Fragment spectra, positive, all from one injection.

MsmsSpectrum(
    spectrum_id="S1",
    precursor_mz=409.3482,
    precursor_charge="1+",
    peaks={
    123.119: 5,
    137.133: (6, "C10H17+"),
    145.101: (9, "C11H13+"),
    159.116: (11, "C12H15+"),
    191.181: 5,
    227.178: (8, "C17H23+"),
    323.274: (40, "C24H35+ loss of C5H10O"),
    324.281: (29, "C24H36+•"),
    391.338: (12, "C29H43+ loss of H2O"),
    409.347: (100, "C29H45O+ (precursor)")
}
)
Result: The ion is C29H45O+. Estimated probability 0.99. Observed at 793 s.

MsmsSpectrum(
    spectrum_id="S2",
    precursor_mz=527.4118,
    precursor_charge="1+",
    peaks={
    95.086: (25, "C7H11+"),
    109.101: (55, "C8H13+"),
    189.165: 35,
    191.179: 100,
    203.180: 23,
    217.195: (52, "C16H25+"),
    299.273: (23, "C22H35+"),
    407.370: 63,
    467.389: (72, "C32H51O2+ loss of C2H4O2"),
    527.410: (57, "C34H55O4+ (precursor)")
}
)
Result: The ion is C34H55O4+. Class: Prenol lipids. Estimated probability 1.00. Observed at 782 s.

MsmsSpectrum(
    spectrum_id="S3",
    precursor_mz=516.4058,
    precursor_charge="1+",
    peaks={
    135.116: 17,
    191.181: 17,
    383.333: 15,
    421.347: (42, "C30H45O+ loss of C2H9NO3"),
    439.357: (85, "C30H47O2+ loss of C2H7NO2"),
    441.370: (57, "C30H49O2+ loss of C2H5NO2"),
    481.370: (34, "C32H49O3+ loss of H2O + NH3"),
    498.368: (15, "C32H50O4+•"),
    499.378: (100, "C32H51O4+ loss of NH3"),
    500.382: 25
}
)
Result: Ion C32H54NO4+, likely [M+NH4]+ of C32H50O4; structure open. Estimated probability 0.93. Observed at 772 s.

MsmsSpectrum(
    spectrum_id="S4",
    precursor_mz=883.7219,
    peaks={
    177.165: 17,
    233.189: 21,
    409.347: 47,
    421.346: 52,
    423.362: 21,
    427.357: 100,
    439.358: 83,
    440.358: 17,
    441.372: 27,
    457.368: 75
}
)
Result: No annotation. Observed at 753 s.

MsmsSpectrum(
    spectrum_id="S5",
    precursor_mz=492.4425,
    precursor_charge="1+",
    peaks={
    109.101: (6, "C8H13+"),
    127.112: (6, "C8H15O+"),
    229.195: (15, "C17H25+"),
    247.206: (55, "C17H27O+"),
    259.206: (22, "C18H27O+"),
    425.378: (59, "C30H49O+ loss of CH9NO2"),
    426.381: 12,
    443.388: (100, "C30H51O2+ loss of CH7NO"),
    444.390: 20,
    457.368: 20
}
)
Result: Ion C31H58NO3+, likely [M+NH4]+ of C31H54O3; structure open. Estimated probability 0.96. Observed at 792 s.

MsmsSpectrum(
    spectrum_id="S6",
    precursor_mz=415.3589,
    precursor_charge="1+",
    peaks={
    95.085: (13, "C7H11+"),
    101.097: (13, "C6H13O+"),
    137.133: (34, "C10H17+"),
    229.195: (58, "C17H25+"),
    241.194: (33, "C18H25+"),
    245.191: (14, "C17H25O+"),
    247.205: (90, "C17H27O+"),
    259.205: (66, "C18H27O+"),
    397.347: (36, "C28H45O+ loss of H2O"),
    415.357: (100, "C28H47O2+ (precursor)")
}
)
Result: The ion is C28H47O2+. Estimated probability 1.00. Observed at 814 s.

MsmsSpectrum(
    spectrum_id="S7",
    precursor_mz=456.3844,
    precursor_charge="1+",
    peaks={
    95.086: (7, "C7H11+"),
    191.180: 9,
    205.195: (20, "C15H25+"),
    233.190: (5, "C16H25O+"),
    421.347: (44, "C30H45O+ loss of H2O + NH3"),
    422.350: 10,
    437.340: 8,
    438.348: 9,
    439.358: (100, "C30H47O2+ loss of NH3"),
    440.360: 21
}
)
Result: The ion is C30H50NO2+. Estimated probability 1.00. Observed at 819 s.

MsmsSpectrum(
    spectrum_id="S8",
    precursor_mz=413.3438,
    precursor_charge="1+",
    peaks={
    115.075: (46, "C6H11O2+"),
    141.091: (28, "C8H13O2+"),
    203.178: 17,
    337.288: (43, "C25H37+ loss of C3H8O2"),
    355.298: (25, "C25H39O+ loss of C3H6O"),
    363.305: (24, "C27H39+ loss of CH6O2"),
    381.315: (46, "C27H41O+ loss of CH4O"),
    395.330: (40, "C28H43O+ loss of H2O"),
    397.311: (23, "C27H41O2+ loss of CH4"),
    413.342: (100, "C28H45O2+ (precursor)")
}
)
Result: The ion is C28H45O2+. Estimated probability 1.00. Observed at 837 s.

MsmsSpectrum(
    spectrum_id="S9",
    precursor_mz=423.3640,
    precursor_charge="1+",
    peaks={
    109.101: (9, "C8H13+"),
    123.116: 8,
    191.179: 14,
    201.164: (7, "C15H21+"),
    203.179: 11,
    217.197: 10,
    245.190: (24, "C17H25O+"),
    257.189: (12, "C18H25O+"),
    405.350: (13, "C30H45+ loss of H2O"),
    423.362: (100, "C30H47O+ (precursor)")
}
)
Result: The ion is C30H47O+. Estimated probability 1.00. Observed at 805 s.

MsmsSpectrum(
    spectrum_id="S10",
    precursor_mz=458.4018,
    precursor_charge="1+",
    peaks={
    177.164: (40, "C13H21+"),
    189.164: 16,
    203.180: 12,
    405.351: (13, "C30H45+ loss of 2 H2O + NH3"),
    423.363: (89, "C30H47O+ loss of H2O + NH3"),
    424.366: 21,
    439.357: 12,
    440.360: 11,
    441.374: (100, "C30H49O2+ loss of NH3"),
    442.377: 20
}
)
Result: Ion C30H52NO2+, likely [M+NH4]+ of C30H48O2; structure open. Estimated probability 0.98. Observed at 757 s.

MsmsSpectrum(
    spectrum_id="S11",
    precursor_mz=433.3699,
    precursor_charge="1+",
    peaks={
    97.029: (4, "C5H5O2+"),
    125.060: (6, "C7H9O2+"),
    167.071: (57, "C9H11O3+"),
    168.075: 3,
    311.294: (4, "C20H39O2+"),
    363.327: (6, "C24H43O2+ loss of C4H6O"),
    415.356: (3, "C28H47O2+ loss of H2O"),
    433.368: (100, "C28H49O3+ (precursor)")
}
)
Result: Ion formula probably C28H49O3+. Estimated probability 0.55. Observed at 821 s.

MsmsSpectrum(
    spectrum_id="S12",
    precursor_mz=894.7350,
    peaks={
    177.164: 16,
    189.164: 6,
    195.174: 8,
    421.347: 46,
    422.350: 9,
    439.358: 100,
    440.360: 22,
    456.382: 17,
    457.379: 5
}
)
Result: Unknown. Observed at 836 s.

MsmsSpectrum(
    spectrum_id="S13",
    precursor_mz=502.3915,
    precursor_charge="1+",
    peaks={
    191.180: 19,
    423.364: (12, "C30H47O+ loss of CH5NO3"),
    425.342: (66, "C29H45O2+ loss of C2H7NO2"),
    439.358: (26, "C30H47O2+ loss of CH5NO2"),
    453.337: (14, "C30H45O3+ loss of CH7NO"),
    467.355: 32,
    484.374: 12,
    485.365: (100, "C31H49O4+ loss of NH3"),
    486.365: 17,
    502.391: (59, "C31H52NO4+ (precursor)")
}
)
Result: The ion is C31H52NO4+. Estimated probability 0.98. Observed at 761 s.

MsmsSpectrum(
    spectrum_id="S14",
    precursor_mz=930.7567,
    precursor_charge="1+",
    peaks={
    227.164: (6, "C13H23O3+"),
    439.355: (30, "C30H47O2+"),
    440.360: 5,
    441.364: 7,
    455.351: (5, "C30H47O3+"),
    457.367: (100, "C30H49O3+"),
    458.373: 22,
    474.393: (12, "C30H52NO3+")
}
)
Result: The ion is C60H100NO6+. Another ion of the same compound would help confirm this. Estimated probability 0.92. Observed at 800 s.

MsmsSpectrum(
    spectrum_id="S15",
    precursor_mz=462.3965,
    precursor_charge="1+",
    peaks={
    95.086: (6, "C7H11+"),
    205.195: (18, "C15H25+"),
    209.154: (11, "C13H21O2+"),
    219.210: (6, "C16H27+"),
    223.169: (7, "C14H23O2+"),
    427.357: (100, "C29H47O2+ loss of H2O + NH3"),
    428.361: 22,
    445.368: (40, "C29H49O3+ loss of NH3"),
    446.373: 11,
    462.392: (9, "C29H52NO3+ (precursor)")
}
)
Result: Ion formula probably C29H52NO3+. Another ion of the same compound would help confirm this. Estimated probability 0.63. Observed at 787 s.

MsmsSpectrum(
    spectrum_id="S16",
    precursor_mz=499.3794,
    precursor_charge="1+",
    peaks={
    109.099: 4,
    189.164: 6,
    191.177: 5,
    231.177: 4,
    421.345: (17, "C30H45O+ loss of C2H6O3"),
    439.358: (13, "C30H47O2+ loss of C2H4O2"),
    465.371: 8,
    481.369: (9, "C32H49O3+ loss of H2O"),
    483.381: 12,
    499.378: (100, "C32H51O4+ (precursor)")
}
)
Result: The ion is C32H51O4+. May be an in-source fragment. Estimated probability 0.98. Observed at 784 s.

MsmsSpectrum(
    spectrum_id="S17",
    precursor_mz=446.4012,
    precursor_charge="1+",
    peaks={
    191.179: 17,
    203.180: 7,
    207.174: (5, "C14H23O+"),
    221.190: (6, "C15H25O+"),
    411.362: (37, "C29H47O+ loss of H2O + NH3"),
    412.366: 8,
    428.356: 4,
    429.373: (100, "C29H49O2+ loss of NH3"),
    430.376: 20,
    446.395: (4, "C29H52NO2+ (precursor)")
}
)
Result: Ion C29H52NO2+, likely [M+NH4]+ of C29H48O2; structure open. Estimated probability 0.97. Observed at 769 s.

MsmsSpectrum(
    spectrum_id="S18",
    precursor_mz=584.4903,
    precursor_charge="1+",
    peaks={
    126.092: (28, "C7H12NO+"),
    138.091: (100, "C8H12NO+"),
    156.102: (27, "C8H14NO2+"),
    243.210: (36, "C18H27+"),
    260.237: (49, "C18H30N+"),
    261.222: (27, "C18H29O+"),
    272.258: (34, "C16H34NO2+"),
    276.232: (23, "C18H30NO+"),
    532.472: 75,
    566.478: (25, "C34H64NO5+ loss of H2O")
}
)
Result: Ion C34H66NO6+, likely [M+H]+ of C34H65NO6; structure open. Estimated probability 0.90. Observed at 820 s.

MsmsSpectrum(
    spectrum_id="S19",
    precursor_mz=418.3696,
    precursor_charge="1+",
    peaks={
    137.133: (6, "C10H17+"),
    155.142: 4,
    191.179: 9,
    203.179: 21,
    211.168: (4, "C13H23O2+"),
    383.331: (30, "C27H43O+ loss of H2O + NH3"),
    384.333: 6,
    401.341: (100, "C27H45O2+ loss of NH3"),
    402.345: 21
}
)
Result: The ion is C27H48NO2+. Estimated probability 1.00. Observed at 760 s.

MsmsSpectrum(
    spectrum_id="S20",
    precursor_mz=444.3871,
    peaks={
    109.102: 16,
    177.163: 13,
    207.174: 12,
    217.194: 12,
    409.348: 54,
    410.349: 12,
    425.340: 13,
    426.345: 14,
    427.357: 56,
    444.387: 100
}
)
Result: No annotation. Observed at 809 s.

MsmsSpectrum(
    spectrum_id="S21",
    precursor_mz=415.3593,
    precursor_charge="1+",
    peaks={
    95.086: (17, "C7H11+"),
    179.143: (33, "C12H19O+"),
    191.144: (33, "C13H19O+"),
    205.157: (15, "C14H21O+"),
    205.196: (18, "C15H25+"),
    229.195: (27, "C17H25+"),
    397.346: (63, "C28H45O+ loss of H2O"),
    398.347: 15,
    399.323: 17,
    415.356: (100, "C28H47O2+ (precursor)")
}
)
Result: The ion is C28H47O2+. Estimated probability 0.96. Observed at 793 s.

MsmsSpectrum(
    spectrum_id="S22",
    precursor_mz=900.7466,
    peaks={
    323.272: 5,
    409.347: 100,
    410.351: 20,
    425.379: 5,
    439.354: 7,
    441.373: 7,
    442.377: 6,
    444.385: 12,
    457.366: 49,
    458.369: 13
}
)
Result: Unknown. Observed at 798 s.

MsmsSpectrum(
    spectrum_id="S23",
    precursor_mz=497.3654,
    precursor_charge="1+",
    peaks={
    437.342: (13, "C30H45O2+ loss of C2H4O2"),
    438.345: 3,
    479.353: (67, "C32H47O3+ loss of H2O"),
    480.356: 17,
    497.364: (100, "C32H49O4+ (precursor)")
}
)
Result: Level 4: C32H49O4+. Observed at 833 s.

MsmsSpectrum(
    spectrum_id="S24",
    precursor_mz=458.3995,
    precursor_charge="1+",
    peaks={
    151.148: (11, "C11H19+"),
    191.180: 13,
    217.195: (16, "C16H25+"),
    259.242: (12, "C19H31+"),
    423.363: (100, "C30H47O+ loss of H2O + NH3"),
    424.365: 22,
    439.356: 11,
    440.360: 15,
    441.371: (38, "C30H49O2+ loss of NH3"),
    442.377: 8
}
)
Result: Ion C30H52NO2+, likely [M+NH4]+ of C30H48O2; structure open. Estimated probability 0.97. Observed at 778 s.

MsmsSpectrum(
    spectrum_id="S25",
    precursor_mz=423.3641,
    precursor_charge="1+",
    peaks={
    109.101: (7, "C8H13+"),
    151.148: (32, "C11H19+"),
    161.134: 7,
    177.162: 7,
    193.157: 7,
    229.195: (9, "C17H25+"),
    259.242: (32, "C19H31+"),
    271.240: 9,
    405.351: (9, "C30H45+ loss of H2O"),
    423.362: (100, "C30H47O+ (precursor)")
}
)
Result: The ion is C30H47O+. Estimated probability 0.99. Co-elutes with S24, which gives this ion as a fragment: possibly formed in the source. Observed at 779 s.

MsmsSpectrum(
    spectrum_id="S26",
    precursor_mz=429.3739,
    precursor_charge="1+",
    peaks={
    95.085: (3, "C7H11+"),
    109.100: 4,
    123.116: 2,
    151.114: 2,
    191.179: 2,
    205.194: 7,
    410.349: 2,
    411.363: (49, "C29H47O+ loss of H2O"),
    412.367: 12,
    429.373: (100, "C29H49O2+ (precursor)")
}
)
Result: The ion is C29H49O2+. Estimated probability 0.99. Observed at 825 s.

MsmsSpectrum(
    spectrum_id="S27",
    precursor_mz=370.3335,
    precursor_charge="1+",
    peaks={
    107.086: (33, "C8H11+"),
    109.101: (5, "C8H13+"),
    125.096: (100, "C8H13O+"),
    126.100: 6,
    205.197: 5
}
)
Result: The ion is C22H44NO3+. Estimated probability 0.97. Observed at 835 s.

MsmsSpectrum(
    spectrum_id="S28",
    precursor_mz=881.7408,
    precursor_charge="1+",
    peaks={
    177.164: (31, "C13H21+"),
    189.163: 17,
    191.179: 9,
    195.173: (13, "C13H23O+"),
    203.180: 10,
    405.349: (10, "C30H45+"),
    423.363: (89, "C30H47O+"),
    424.366: 15,
    441.373: (100, "C30H49O2+"),
    442.375: 23
}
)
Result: The ion is C60H97O4+. Estimated probability 0.95. Observed at 759 s.

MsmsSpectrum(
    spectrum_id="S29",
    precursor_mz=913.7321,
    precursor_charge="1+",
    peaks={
    439.358: (18, "C30H47O2+"),
    457.368: (100, "C30H49O3+"),
    458.371: 23
}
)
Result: The ion is C60H97O6+. Class: Prenol lipids. Estimated probability 0.95. Observed at 796 s.

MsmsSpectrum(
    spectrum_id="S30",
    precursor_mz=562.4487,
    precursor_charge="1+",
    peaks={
    109.101: (50, "C8H13+"),
    189.164: 44,
    191.179: 87,
    203.179: 23,
    217.196: (81, "C16H25+"),
    407.367: 92,
    408.369: 17,
    467.388: (100, "C32H51O2+ loss of C2H9NO3"),
    468.391: 19,
    527.409: (25, "C34H55O4+ loss of H2O + NH3")
}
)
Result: Ion C34H60NO5+, likely [M+NH4]+ of C34H56O5; structure open. Estimated probability 0.98. Observed at 760 s.

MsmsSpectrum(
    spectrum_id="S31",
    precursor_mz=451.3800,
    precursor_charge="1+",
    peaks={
    125.060: (4, "C7H9O2+"),
    167.071: (44, "C9H11O3+"),
    363.325: (5, "C24H43O2+ loss of C4H8O2"),
    433.368: (100, "C28H49O3+ loss of H2O"),
    434.372: 24
}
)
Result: Ion C28H51O4+, likely [M+H]+ of C28H50O4; structure open. Estimated probability 0.81. Observed at 822 s.

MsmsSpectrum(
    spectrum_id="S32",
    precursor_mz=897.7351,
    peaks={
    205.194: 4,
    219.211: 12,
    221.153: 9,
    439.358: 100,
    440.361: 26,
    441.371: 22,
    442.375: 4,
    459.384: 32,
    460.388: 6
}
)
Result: Unassigned. Observed at 822 s.

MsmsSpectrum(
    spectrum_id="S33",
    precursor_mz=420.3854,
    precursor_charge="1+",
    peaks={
    205.195: (14, "C15H25+"),
    385.346: (18, "C27H45O+ loss of H2O + NH3"),
    403.358: (100, "C27H47O2+ loss of NH3"),
    404.360: 22
}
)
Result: The ion is C27H50NO2+. Estimated probability 1.00. Observed at 758 s.

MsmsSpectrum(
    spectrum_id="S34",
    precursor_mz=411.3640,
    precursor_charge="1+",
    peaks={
    95.086: (19, "C7H11+"),
    109.101: (18, "C8H13+"),
    119.086: (16, "C9H11+"),
    121.101: 16,
    123.118: 11,
    205.195: (20, "C15H25+"),
    219.211: (23, "C16H27+"),
    245.226: (19, "C18H29+"),
    325.289: (42, "C24H37+ loss of C5H10O"),
    411.362: (100, "C29H47O+ (precursor)")
}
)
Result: The ion is C29H47O+. Estimated probability 0.92. Observed at 807 s.
Chance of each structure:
CC1CCC2(C)CCC3(C)C(=CCC4C5(C)CCC(=O)C(C)C5CCC43C)C2C1C as [M+H]+ (6%)
CC(C)C(=O)CCC(C)C1CCC2(C)C3=C(CCC12C)C1(C)CCC(O)C(C)C1CC3 as [M+H-H2O]+ (4%)
not listed (90%)

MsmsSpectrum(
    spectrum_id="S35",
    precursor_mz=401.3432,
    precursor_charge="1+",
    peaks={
    175.148: 16,
    191.144: (25, "C13H19O+"),
    191.179: 61,
    203.179: 63,
    217.194: (44, "C16H25+"),
    229.195: (16, "C17H25+"),
    247.205: (21, "C17H27O+"),
    383.331: (100, "C27H43O+ loss of H2O"),
    385.311: (65, "C26H41O2+ loss of CH4"),
    401.341: (65, "C27H45O2+ (precursor)")
}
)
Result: The ion is C27H45O2+. Estimated probability 1.00. Observed at 763 s.

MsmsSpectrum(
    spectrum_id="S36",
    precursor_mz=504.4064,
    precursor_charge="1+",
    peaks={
    339.304: (47, "C25H39+"),
    411.326: (35, "C28H43O2+ loss of C3H11NO2"),
    437.342: (41, "C30H45O2+ loss of CH9NO2"),
    451.359: (77, "C31H47O2+ loss of 2 H2O + NH3"),
    452.361: 22,
    455.353: (20, "C30H47O3+ loss of CH7NO"),
    469.368: (100, "C31H49O3+ loss of H2O + NH3"),
    470.368: 17,
    487.378: (74, "C31H51O4+ loss of NH3"),
    504.406: (29, "C31H54NO4+ (precursor)")
}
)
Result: Ion formula probably C31H54NO4+. Estimated probability 0.87. Observed at 823 s.

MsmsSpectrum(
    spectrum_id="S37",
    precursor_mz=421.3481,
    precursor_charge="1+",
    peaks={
    95.086: (3, "C7H11+"),
    109.102: (3, "C8H13+"),
    177.163: (3, "C13H21+"),
    191.144: 3,
    191.180: 16,
    217.159: (6, "C15H21O+"),
    231.173: (3, "C16H23O+"),
    245.227: (3, "C18H29+"),
    403.336: (5, "C30H43+ loss of H2O"),
    421.347: (100, "C30H45O+ (precursor)")
}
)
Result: The ion is C30H45O+. Estimated probability 1.00. Observed at 830 s.

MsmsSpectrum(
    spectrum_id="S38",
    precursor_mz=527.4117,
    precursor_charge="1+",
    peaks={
    95.086: (22, "C7H11+"),
    109.101: (53, "C8H13+"),
    159.117: (20, "C12H15+"),
    189.163: 35,
    191.180: 100,
    203.179: 30,
    217.195: (82, "C16H25+"),
    407.367: (99, "C30H47+"),
    467.388: (60, "C32H51O2+ loss of C2H4O2"),
    527.411: (66, "C34H55O4+ (precursor)")
}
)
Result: The ion is C34H55O4+. Estimated probability 1.00. Observed at 759 s.

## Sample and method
Source given for the study: eudicotyledons
Instrument: Maxis II q-TOF
Preparation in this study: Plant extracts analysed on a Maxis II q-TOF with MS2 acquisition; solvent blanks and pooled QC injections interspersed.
Title: Various plant parts
Tags: Euphorbia, LC-MS
Accession: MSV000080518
